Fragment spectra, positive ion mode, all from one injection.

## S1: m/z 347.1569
133.0650 (I=1) "C9H9O+"
148.0731 (I=3) "C7H11NNaO+"
178.0838 (I=1)
181.0492 (I=1) "C9H9O4+"
204.0629 (I=14) "C9H11NNaO3+"
205.0473 (I=1) "C9H10NaO4+"
222.0733 (I=12) "C9H13NNaO4+"
227.0540 (I=1)
283.0263 (I=1)
303.1679 (I=1) "C15H24N2NaO3+"
329.1463 (I=1) "C16H22N2NaO4+"
330.1302 (I=1) "C16H21NNaO5+"
347.1571 (I=100) "C16H24N2NaO5+ (precursor)"
What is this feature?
Ion C16H24N2NaO5+, likely [M+Na]+ of C16H24N2O5; structure open. (p = 0.94). RT 10.1 min.

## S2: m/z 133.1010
55.0545 (I=3) "C4H7+"
67.0543 (I=5) "C5H7+"
79.0542 (I=5) "C6H7+"
88.0215 (I=3)
91.0541 (I=50) "C7H7+"
105.0698 (I=65) "C8H9+"
131.0859 (I=3)
133.1010 (I=100) "C10H13+ (precursor)"
What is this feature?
The ion is C10H13+. (p = 1.00). RT 10.0 min.

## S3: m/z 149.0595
68.9971 (I=6) "C3HO2+"
79.0543 (I=1) "C6H7+"
81.0698 (I=7)
91.0541 (I=1)
93.0698 (I=2) "C7H9+"
103.0541 (I=2) "C8H7+"
107.0490 (I=1) "C7H7O+"
121.0283 (I=2)
121.0646 (I=12) "C8H9O+"
131.0491 (I=1) "C9H7O+"
149.0596 (I=100) "C9H9O2+ (precursor)"
What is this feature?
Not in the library, but it fragments like Isosafrole (CC=Cc1ccc2c(c1)OCO2) offset by -14.0157 = -CH2. So [M+H]+ of C9H8O2. Likely change: one CH2 fewer (demethylated form or lower homolog). The scaffold is a hypothesis. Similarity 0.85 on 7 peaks. RT 10.1 min.

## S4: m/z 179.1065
91.0541 (I=11) "C7H7+"
105.0698 (I=5) "C8H9+"
117.0696 (I=6) "C9H9+"
119.0854 (I=100) "C9H11+"
133.1010 (I=39) "C10H13+"
135.0804 (I=4) "C9H11O+"
137.0960 (I=14) "C9H13O+"
151.1117 (I=3)
161.0958 (I=23) "C11H13O+"
179.1064 (I=55) "C11H15O2+ (precursor)"
Best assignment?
The ion is C11H15O2+. (p = 1.00). RT 9.9 min.

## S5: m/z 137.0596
57.0702 (I=11)
62.9614 (I=3)
67.0542 (I=13) "C5H7+"
69.0699 (I=5)
79.0541 (I=8) "C6H7+"
81.0698 (I=100) "C6H9+"
91.0542 (I=11) "C7H7+"
93.0698 (I=9) "C7H9+"
95.0491 (I=3)
95.0854 (I=89)
109.0648 (I=11) "C7H9O+"
109.1009 (I=12)
119.0490 (I=10) "C8H7O+"
137.0597 (I=73) "C8H9O2+ (precursor)"
Best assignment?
The ion is C8H9O2+. (p = 1.00). RT 10.2 min.
Candidates for C8H8O2 [M+H]+, with the chance of each: Phenylacetic acid, O=C(O)Cc1ccccc1, p=6%; 3a,4,6,6a-tetrahydropentalene-1,5-dione, O=C1CC2C=CC(=O)C2C1, p=4%; 1-methylidene-5,6-dihydro-4H-cyclopenta[c]furan-3-one, C=C1OC(=O)C2=C1CCC2, p=4%; 4-oxatricyclo[4.2.1.03,7]non-1-en-5-one, O=C1OC2C=C3CC1C2C3, p=3%; none of these, p=83%

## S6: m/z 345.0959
163.0387 (I=4)
175.0388 (I=100) "C10H7O3+"
191.0701 (I=5) "C11H11O3+"
193.0499 (I=5) "C10H9O4+"
217.0493 (I=16) "C12H9O4+"
235.0597 (I=12) "C12H11O5+"
345.0951 (I=3) "C18H17O7+ (precursor)"
Which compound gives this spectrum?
Ion C18H17O7+, likely [M+H]+ of C18H16O7; structure open. (p = 0.87). RT 10.2 min.

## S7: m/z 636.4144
87.0440 (I=9) "C4H7O2+"
89.0596 (I=100) "C4H9O2+"
107.0704 (I=3)
131.0701 (I=5) "C6H11O3+"
133.0858 (I=91) "C6H13O3+"
175.0962 (I=4) "C8H15O4+"
177.1121 (I=31) "C8H17O4+"
221.1377 (I=6) "C10H21O5+"
591.3547 (I=12)
636.4160 (I=22) "C28H62NO14+ (precursor)"
What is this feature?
Ion C28H62NO14+, likely [M+NH4]+ of C28H58O14; structure open. Class: Organooxygen compounds. (p = 0.94). RT 10.0 min.
Candidates for C28H58O14 [M+NH4]+, with the chance of each: CCOCCOCCOCCOCCOCCOCCOCCOCCOCCOCCOCCOCCOCCO, p=19%; OCCOCCOCCOCCOCCOCCOCCCCOCCOCCOCCOCCOCCOCCO (in silico), p=13%; none of these, p=68%

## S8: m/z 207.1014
91.0541 (I=9) "C7H7+"
105.0696 (I=7) "C8H9+"
109.0281 (I=9) "C6H5O2+"
119.0855 (I=49) "C9H11+"
125.0596 (I=31) "C7H9O2+"
133.1010 (I=23) "C10H13+"
143.0854 (I=7) "C11H11+"
147.0800 (I=13) "C10H11O+"
161.0959 (I=100) "C11H13O+"
163.1115 (I=8) "C11H15O+"
165.0904 (I=9) "C10H13O2+"
179.1066 (I=38) "C11H15O2+"
189.0907 (I=34) "C12H13O2+"
207.1010 (I=79) "C12H15O3+ (precursor)"
What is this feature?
The ion is C12H15O3+. (p = 1.00). RT 9.9 min.

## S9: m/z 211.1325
69.0699 (I=12) "C5H9+ from *CC=CCC"
91.0542 (I=7) "C7H7+"
93.0698 (I=8) "C7H9+"
105.0696 (I=7) "C8H9+"
109.0647 (I=7) "C7H9O+"
133.1010 (I=100) "C10H13+"
137.0598 (I=7) "C8H9O2+"
147.1167 (I=26) "C11H15+"
151.1116 (I=83) "C10H15O+ from *C1CCC(=O)C1CC=CCC"
155.0701 (I=30) "C8H11O3+ from *CC1C(=O)CCC1CC(=O)O"
165.1272 (I=8) "C11H17O+"
175.1117 (I=19) "C12H15O+"
193.1222 (I=54) "C12H17O2+"
211.1325 (I=56) "C12H19O3+ (precursor)"
What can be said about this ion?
Level 2: Jasmonic acid | C12H18O3 | [M+H]+ | CCC=CCC1C(=O)CCC1CC(=O)O. Belongs to Fatty Acyls. RT 10.0 min.

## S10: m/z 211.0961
81.0334 (I=9) "C5H5O+"
83.0853 (I=4)
95.0491 (I=4) "C6H7O+"
123.0439 (I=16) "C7H7O2+"
147.1168 (I=3)
149.0596 (I=39) "C9H9O2+"
157.1012 (I=3)
165.0908 (I=36) "C10H13O2+"
175.0747 (I=5) "C11H11O2+"
175.1117 (I=4)
193.0857 (I=100) "C11H13O3+"
193.1220 (I=11)
Which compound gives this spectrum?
Ion C11H15O4+, likely [M+H]+ of C11H14O4; structure open. (p = 0.96). RT 10.2 min.
Candidates for C11H14O4 [M+H]+, with the chance of each: O=C(O)CCCCc1cc(O)cc(O)c1, p=42%; 5-34DiHydroxyPhenylValeric acid, O=C(O)CCCCc1ccc(O)c(O)c1, p=8%; none of these, p=50%

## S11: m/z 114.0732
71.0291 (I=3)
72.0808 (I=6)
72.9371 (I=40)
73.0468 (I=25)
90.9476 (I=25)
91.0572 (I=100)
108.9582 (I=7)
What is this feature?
No confident match or formula. RT 10.2 min.

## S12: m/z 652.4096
87.0439 (I=14) "C4H7O2+"
89.0596 (I=100) "C4H9O2+"
131.0705 (I=6) "C6H11O3+"
133.0858 (I=83) "C6H13O3+"
175.0964 (I=4) "C8H15O4+"
177.1119 (I=24) "C8H17O4+"
221.1381 (I=3) "C10H21O5+"
635.3846 (I=8)
Which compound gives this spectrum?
C28H58O15, [M+NH4]+: HO-PEG14-OH or an isomer (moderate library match). O(CCOCCOCCO)CCOCCOCCOCCOCCOCCOCCOCCOCCOCCOCCO. RT 10.1 min.

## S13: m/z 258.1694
54.0129 (I=4)
59.0321 (I=4)
95.0858 (I=5) "C7H11+"
178.0058 (I=5)
194.1538 (I=86) "C12H20NO+"
212.1644 (I=100) "C12H22NO2+"
222.0649 (I=5)
240.1220 (I=5)
240.1593 (I=9) "C13H22NO3+"
258.1695 (I=26) "C13H24NO4+ (precursor)"
Which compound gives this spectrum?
The ion is C13H24NO4+. Class: Carboxylic acids and derivatives. (p = 1.00). RT 10.0 min.

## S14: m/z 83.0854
53.0389 (I=4)
55.0545 (I=100) "C4H7+"
71.0291 (I=16)
72.0278 (I=7)
80.0342 (I=8)
83.0854 (I=7) "C6H11+ (precursor)"
Which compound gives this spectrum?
The ion is C6H11+. (p = 1.00). RT 10.1 min.
Candidates for C6H12O [M+H-H2O]+, with the chance of each: 3-Hexen-1-ol, CCC=CCCO, p=10%; 1-hexen-3-ol, C=CC(O)CCC, p=8%; Cyclohexanol, OC1CCCCC1, p=6%; none of these, p=76%

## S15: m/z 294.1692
84.0807 (I=28) "C5H10N+"
102.0913 (I=86) "C5H12NO+"
149.0598 (I=4) "C9H9O2+"
193.0858 (I=10) "C11H13O3+"
276.1592 (I=4) "C16H22NO3+"
294.1697 (I=100) "C16H24NO4+ (precursor)"
Annotation?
The ion is C16H24NO4+. (p = 1.00). RT 10.2 min.

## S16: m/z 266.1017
84.0443 (I=16) "C4H6NO+"
91.0540 (I=25) "C7H7+ benzyl/tropylium"
102.0549 (I=14) "C4H8NO2+"
119.9106 (I=4)
124.8789 (I=3)
130.0499 (I=100) "C5H8NO3+"
148.0604 (I=45) "C5H10NO4+ from *NC(CCC(=O)O)C(=O)O"
223.9700 (I=11)
Identity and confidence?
[M+H]+ of N-Phenylacetylglutamic acid (C13H15NO5); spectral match. N(C(=O)Cc1ccccc1)C(CCC(=O)O)C(=O)O. Compound class: Organic acids and derivatives / Carboxylic acids and derivatives. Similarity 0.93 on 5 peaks. RT 9.9 min.

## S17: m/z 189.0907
67.0543 (I=4) "C5H7+"
91.0539 (I=10) "C7H7+"
105.0697 (I=5) "C8H9+"
117.0701 (I=9) "C9H9+"
119.0855 (I=4) "C9H11+"
133.0651 (I=3)
133.1010 (I=17) "C10H13+"
143.0855 (I=16) "C11H11+"
145.1012 (I=6) "C11H13+"
147.0804 (I=5) "C10H11O+"
161.0959 (I=100) "C11H13O+"
171.0799 (I=13) "C12H11O+"
189.0908 (I=92) "C12H13O2+ (precursor)"
Which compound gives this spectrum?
The ion is C12H13O2+. (p = 1.00). RT 9.9 min.

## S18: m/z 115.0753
55.0545 (I=4) "C4H7+"
69.0699 (I=100) "C5H9+"
71.0291 (I=5)
73.0648 (I=29) "C4H9O+"
91.0574 (I=3)
92.0558 (I=3)
97.0647 (I=24) "C6H9O+"
115.0753 (I=13) "C6H11O2+ (precursor)"
Which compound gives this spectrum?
Ion C6H11O2+, likely [M+H]+ of C6H10O2; structure open. Class: Lactones. (p = 0.94). RT 9.9 min.

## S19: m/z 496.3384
86.0964 (I=5) "C5H12N+"
104.1068 (I=65) "C5H14NO+"
184.0732 (I=100) "C5H15NO4P+"
478.3299 (I=9) "C24H49NO6P+"
496.3395 (I=30) "C24H51NO7P+ (precursor)"
Which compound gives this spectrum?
Level 3: LPC 16:0 | C24H50NO7P | [M+H]+. The spectrum gives chain length, not branching or attachment site. RT 10.0 min.

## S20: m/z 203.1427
119.0854 (I=46) "C9H11+"
133.0647 (I=3)
159.1167 (I=100) "C12H15+"
185.1324 (I=7) "C14H17+"
203.1428 (I=70) "C14H19O+ (precursor)"
Best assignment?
The ion is C14H19O+. (p = 0.99). RT 10.3 min.

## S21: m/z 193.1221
91.0541 (I=7) "C7H7+"
105.0697 (I=7) "C8H9+"
119.0855 (I=4)
131.0854 (I=6) "C10H11+"
133.1011 (I=100) "C10H13+"
147.1167 (I=18) "C11H15+"
175.1116 (I=13) "C12H15O+"
193.1221 (I=47) "C12H17O2+ (precursor)"
Identity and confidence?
The ion is C12H17O2+. (p = 1.00). RT 10.0 min.

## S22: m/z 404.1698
92.0785 (I=4)
149.0596 (I=100) "C9H9O2+"
177.0539 (I=7) "C10H9O3+"
193.0490 (I=7) "C10H9O4+"
205.0490 (I=25) "C11H9O4+"
238.1073 (I=23) "C12H16NO4+"
250.1069 (I=46) "C13H16NO4+"
313.1049 (I=16)
341.1023 (I=20) "C19H17O6+"
386.1596 (I=67) "C21H24NO6+"
404.1664 (I=37) "C21H26NO7+ (precursor)"
Which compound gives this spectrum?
The ion is C21H26NO7+. (p = 0.99). RT 10.2 min.

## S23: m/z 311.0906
107.0490 (I=32) "C7H7O+"
121.0318 (I=4)
137.0603 (I=3)
205.0492 (I=100) "C11H9O4+"
247.0376 (I=5)
247.0771 (I=4)
265.0485 (I=6) "C16H9O4+"
265.0855 (I=4) "C17H13O3+"
269.0799 (I=6) "C16H13O4+"
283.0953 (I=40) "C17H15O4+"
293.0811 (I=27) "C18H13O4+"
293.1710 (I=7)
311.0923 (I=34) "C18H15O5+ (precursor)"
Identity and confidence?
The ion is C18H15O5+. (p = 0.99). RT 10.2 min.

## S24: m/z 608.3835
87.0440 (I=12) "C4H7O2+"
89.0596 (I=100) "C4H9O2+"
131.0702 (I=5)
133.0858 (I=81) "C6H13O3+"
177.1120 (I=23) "C8H17O4+"
221.1378 (I=4) "C10H21O5+"
591.3562 (I=8)
Annotation?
Formula C26H54O14, ion [M+NH4]+. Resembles HO-PEG13-OH (OCCOCCOCCOCCOCCOCCOCCOCCOCCOCCOCCOCCOCCO) but not peak for peak; possibly an isomer. RT 10.0 min.

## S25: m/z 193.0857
123.0438 (I=35) "C7H7O2+"
149.0595 (I=60) "C9H9O2+"
165.0908 (I=38) "C10H13O2+"
175.0751 (I=6) "C11H11O2+"
193.0856 (I=100) "C11H13O3+ (precursor)"
Annotation?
The ion is C11H13O3+. (p = 1.00). RT 10.1 min.

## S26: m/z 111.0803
53.0388 (I=4) "C4H5+"
55.0182 (I=15) "C3H3O+"
55.0545 (I=100) "C4H7+"
67.0543 (I=6) "C5H7+"
69.0699 (I=15) "C5H9+"
81.0699 (I=4)
83.0490 (I=5) "C5H7O+"
83.0855 (I=25) "C6H11+"
88.0042 (I=13)
91.0543 (I=8)
93.0698 (I=19) "C7H9+"
97.0094 (I=17)
106.0150 (I=4)
111.0803 (I=96) "C7H11O+ (precursor)"
What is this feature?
The ion is C7H11O+. (p = 1.00). RT 10.1 min.

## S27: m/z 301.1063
107.0492 (I=10) "C7H7O+"
123.0437 (I=7) "C7H7O2+"
147.0436 (I=3)
189.0547 (I=4) "C11H9O3+"
223.0749 (I=12) "C15H11O2+"
241.0855 (I=100) "C15H13O3+"
255.0988 (I=4)
265.0858 (I=9) "C17H13O3+"
283.0958 (I=68) "C17H15O4+"
301.1072 (I=8) "C17H17O5+ (precursor)"
Best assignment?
The ion is C17H17O5+. (p = 0.99). RT 10.2 min.
Candidates for C17H16O5 [M+H]+, with the chance of each: O=C(O)C=Cc1ccc(O)c(O)c1CCc1ccc(O)cc1, p=6%; O=C1CC(c2ccc(O)c(O)c2)C(Cc2ccc(O)cc2)O1 (in silico), p=4%; none of these, p=90%

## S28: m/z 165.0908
69.0335 (I=10) "C4H5O+"
83.0490 (I=4) "C5H7O+"
85.0283 (I=4)
91.0541 (I=17) "C7H7+"
119.0854 (I=100) "C9H11+"
137.0959 (I=26) "C9H13O+"
147.0803 (I=8) "C10H11O+"
165.0906 (I=11) "C10H13O2+ (precursor)"
Which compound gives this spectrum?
The ion is C10H13O2+. Possibly formed in the source. (p = 1.00). RT 10.0 min.

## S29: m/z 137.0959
57.0701 (I=1) "C4H9+"
67.0543 (I=6) "C5H7+"
69.0699 (I=1) "C5H9+"
79.0541 (I=1) "C6H7+"
81.0698 (I=13) "C6H9+"
91.0541 (I=17) "C7H7+"
93.0698 (I=7) "C7H9+"
95.0491 (I=2) "C6H7O+"
95.0854 (I=14) "C7H11+"
109.0648 (I=3) "C7H9O+"
109.1012 (I=5) "C8H13+"
117.0698 (I=1)
119.0854 (I=22) "C9H11+"
137.0960 (I=100) "C9H13O+ (precursor)"
Annotation?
The ion is C9H13O+. (p = 1.00) Co-elutes with S28, which gives this ion as a fragment: possibly formed in the source. RT 10.0 min.

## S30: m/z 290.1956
57.0237 (I=4)
62.0601 (I=22) "C2H8NO+"
74.0850 (I=3)
92.0802 (I=4)
147.1164 (I=6) "C11H15+"
183.0187 (I=4)
228.8851 (I=4)
229.1422 (I=4) "C12H21O4+"
236.1651 (I=12) "C14H22NO2+"
254.1748 (I=100) "C14H24NO3+"
272.0888 (I=5)
272.1849 (I=53) "C14H26NO4+"
290.1968 (I=5) "C14H28NO5+ (precursor)"
Identity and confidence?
Ion C14H28NO5+, likely [M+H]+ of C14H27NO5; structure open. (p = 0.96). RT 10.0 min.

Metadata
Organism or sample type: Homo sapiens
Material: stool
Treatment: omnivore diet
Method: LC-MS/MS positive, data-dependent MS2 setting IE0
Extract: lyophilized
Title: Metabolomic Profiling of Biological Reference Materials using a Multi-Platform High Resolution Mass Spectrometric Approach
Tags: Metabolomics, Biofluid
